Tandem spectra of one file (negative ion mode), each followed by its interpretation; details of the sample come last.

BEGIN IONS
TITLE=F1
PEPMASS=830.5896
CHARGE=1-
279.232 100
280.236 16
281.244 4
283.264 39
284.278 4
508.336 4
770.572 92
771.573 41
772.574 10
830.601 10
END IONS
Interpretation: PC 18:0_18:2, C44H84NO8P, [M+HCOO]-; phosphatidylcholine by its class-specific fragments. tR 272 s. Energy setting: 20.

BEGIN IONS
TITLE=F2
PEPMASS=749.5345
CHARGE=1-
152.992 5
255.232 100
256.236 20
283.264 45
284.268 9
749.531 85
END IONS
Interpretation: C40H78O10P-; most likely C40H79O10P as [M-H]-. No structure assigned. Class: Glycerophospholipids. Confidence 1.00. tR 260 s. Energy setting: 20.

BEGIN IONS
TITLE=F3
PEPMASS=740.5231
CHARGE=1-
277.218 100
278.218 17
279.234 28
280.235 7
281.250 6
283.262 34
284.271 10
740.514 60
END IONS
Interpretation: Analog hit: PE 36:4 | [M-H]- | delta +2.0157 | +H2. Likely C41H76NO8P, observed as [M-H]-. Reads as two more hydrogens (a reduced form). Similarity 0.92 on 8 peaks. tR 261 s. Energy setting: 20.

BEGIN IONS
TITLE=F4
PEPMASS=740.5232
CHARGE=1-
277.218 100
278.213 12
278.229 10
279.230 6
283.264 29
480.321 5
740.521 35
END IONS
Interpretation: C41H75NO8P-; most likely C41H76NO8P as [M-H]-. No structure assigned. Class: Glycerophospholipids. Confidence 0.96. tR 264 s. Energy setting: 20.

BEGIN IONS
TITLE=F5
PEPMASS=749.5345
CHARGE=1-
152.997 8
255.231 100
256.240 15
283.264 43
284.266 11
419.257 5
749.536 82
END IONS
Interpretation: phosphatidylglycerol (or its isomer BMP); PG 16:0_18:0; C40H79O10P; [M-H]-. tR 260 s. Energy setting: 20.

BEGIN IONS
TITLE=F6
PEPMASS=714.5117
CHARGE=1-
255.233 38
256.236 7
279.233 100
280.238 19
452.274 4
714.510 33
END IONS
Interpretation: Lipid: PE 16:0_18:2 (C39H74NO8P, [M-H]-). tR 256 s. Energy setting: 20.

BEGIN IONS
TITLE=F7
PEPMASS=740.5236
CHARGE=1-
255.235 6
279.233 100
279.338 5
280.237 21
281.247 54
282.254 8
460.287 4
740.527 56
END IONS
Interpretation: phosphatidylethanolamine; PE 18:1_18:2; C41H76NO8P; [M-H]-. Double-bond positions are not determined. tR 259 s. Energy setting: 20.

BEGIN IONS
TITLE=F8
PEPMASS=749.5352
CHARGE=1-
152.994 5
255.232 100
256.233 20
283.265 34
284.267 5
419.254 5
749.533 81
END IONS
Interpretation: [M-H]- of PG 16:0_18:0, C40H79O10P (rule-based lipid annotation). tR 262 s. Energy setting: 20.

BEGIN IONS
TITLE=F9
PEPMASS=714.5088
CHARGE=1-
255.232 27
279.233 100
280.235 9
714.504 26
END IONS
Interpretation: C39H73NO8P-; most likely C39H74NO8P as [M-H]-. No structure assigned. Class: Glycerophospholipids. Confidence 1.00. tR 258 s. Energy setting: 20.

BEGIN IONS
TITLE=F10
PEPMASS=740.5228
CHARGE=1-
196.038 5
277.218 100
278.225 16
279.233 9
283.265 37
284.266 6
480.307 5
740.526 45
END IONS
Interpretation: Level 3: PE 18:0_18:3 | C41H76NO8P | [M-H]-. tR 263 s. Energy setting: 20.

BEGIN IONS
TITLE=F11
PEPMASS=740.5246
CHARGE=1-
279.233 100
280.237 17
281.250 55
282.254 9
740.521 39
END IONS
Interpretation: phosphatidylethanolamine; PE 18:1_18:2; C41H76NO8P; [M-H]-. Chain lengths come from the fragments; sn-positions and double-bond positions are open. tR 257 s. Energy setting: 20.

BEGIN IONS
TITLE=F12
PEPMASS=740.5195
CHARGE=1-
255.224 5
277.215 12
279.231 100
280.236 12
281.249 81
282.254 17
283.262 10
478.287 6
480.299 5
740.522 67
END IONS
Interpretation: Ion formula C41H75NO8P-; adduct and structure open. Class: Glycerophospholipids. Confidence 1.00. tR 260 s. Energy setting: 20.

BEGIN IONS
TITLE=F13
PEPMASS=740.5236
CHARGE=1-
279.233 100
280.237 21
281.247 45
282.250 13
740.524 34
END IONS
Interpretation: [M-H]- of PE 18:1_18:2, C41H76NO8P (rule-based lipid annotation). tR 259 s. Energy setting: 20.

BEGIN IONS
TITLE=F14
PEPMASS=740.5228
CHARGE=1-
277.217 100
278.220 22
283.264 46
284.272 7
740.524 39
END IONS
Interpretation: phosphatidylethanolamine; PE 18:0_18:3; C41H76NO8P; [M-H]-. tR 263 s. Energy setting: 20.

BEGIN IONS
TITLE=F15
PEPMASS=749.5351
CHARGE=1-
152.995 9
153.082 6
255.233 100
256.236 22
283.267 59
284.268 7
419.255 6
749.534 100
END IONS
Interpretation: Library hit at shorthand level: PG 34:0 | C40H79O10P | [M-H]-. Class: phosphatidylglycerol (or its isomer BMP). tR 263 s. Energy setting: 20.

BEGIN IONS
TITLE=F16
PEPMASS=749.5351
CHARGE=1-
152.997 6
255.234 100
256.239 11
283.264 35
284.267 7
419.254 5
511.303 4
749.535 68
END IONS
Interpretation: Head-group and chain ions give phosphatidylglycerol (or its isomer BMP): PG 16:0_18:0, C40H79O10P, [M-H]-. tR 262 s. Energy setting: 20.

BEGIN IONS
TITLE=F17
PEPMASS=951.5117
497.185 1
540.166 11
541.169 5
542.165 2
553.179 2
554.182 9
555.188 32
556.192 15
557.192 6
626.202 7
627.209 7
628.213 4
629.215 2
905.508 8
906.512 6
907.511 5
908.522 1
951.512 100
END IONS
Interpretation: Not annotated. tR 272 s. Energy setting: 20.

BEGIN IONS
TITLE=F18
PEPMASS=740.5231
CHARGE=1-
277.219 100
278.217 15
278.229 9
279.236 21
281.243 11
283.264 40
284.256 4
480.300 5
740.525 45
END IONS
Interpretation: Level 3: PE 18:0_18:3 | C41H76NO8P | [M-H]-. tR 262 s. Energy setting: 20.

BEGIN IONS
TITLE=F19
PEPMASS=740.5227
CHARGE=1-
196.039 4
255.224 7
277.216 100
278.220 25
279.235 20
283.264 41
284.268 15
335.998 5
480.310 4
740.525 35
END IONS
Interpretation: phosphatidylethanolamine; PE 18:0_18:3; C41H76NO8P; [M-H]-. tR 265 s. Energy setting: 20.

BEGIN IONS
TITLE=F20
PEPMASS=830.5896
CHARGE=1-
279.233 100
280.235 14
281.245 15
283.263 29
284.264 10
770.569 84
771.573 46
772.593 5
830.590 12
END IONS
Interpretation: Lipid: PC 18:0_18:2 (C44H84NO8P, [M+HCOO]-). Double-bond positions are not determined. tR 272 s. Energy setting: 20.

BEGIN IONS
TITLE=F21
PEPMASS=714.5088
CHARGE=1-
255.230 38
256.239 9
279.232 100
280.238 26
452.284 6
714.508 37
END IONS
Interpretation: [M-H]- of PE 34:2, C39H74NO8P; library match, given at the level the spectrum supports. (phosphatidylethanolamine). tR 257 s. Energy setting: 20.

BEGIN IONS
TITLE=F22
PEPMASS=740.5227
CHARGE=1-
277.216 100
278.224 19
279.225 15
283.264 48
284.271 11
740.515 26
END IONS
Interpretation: [M-H]- of PE 18:0_18:3, C41H76NO8P (rule-based lipid annotation). tR 265 s. Energy setting: 20.

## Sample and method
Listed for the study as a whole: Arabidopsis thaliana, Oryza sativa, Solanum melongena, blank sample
Acquired on: Waters XEVO-G2QTOF
Title: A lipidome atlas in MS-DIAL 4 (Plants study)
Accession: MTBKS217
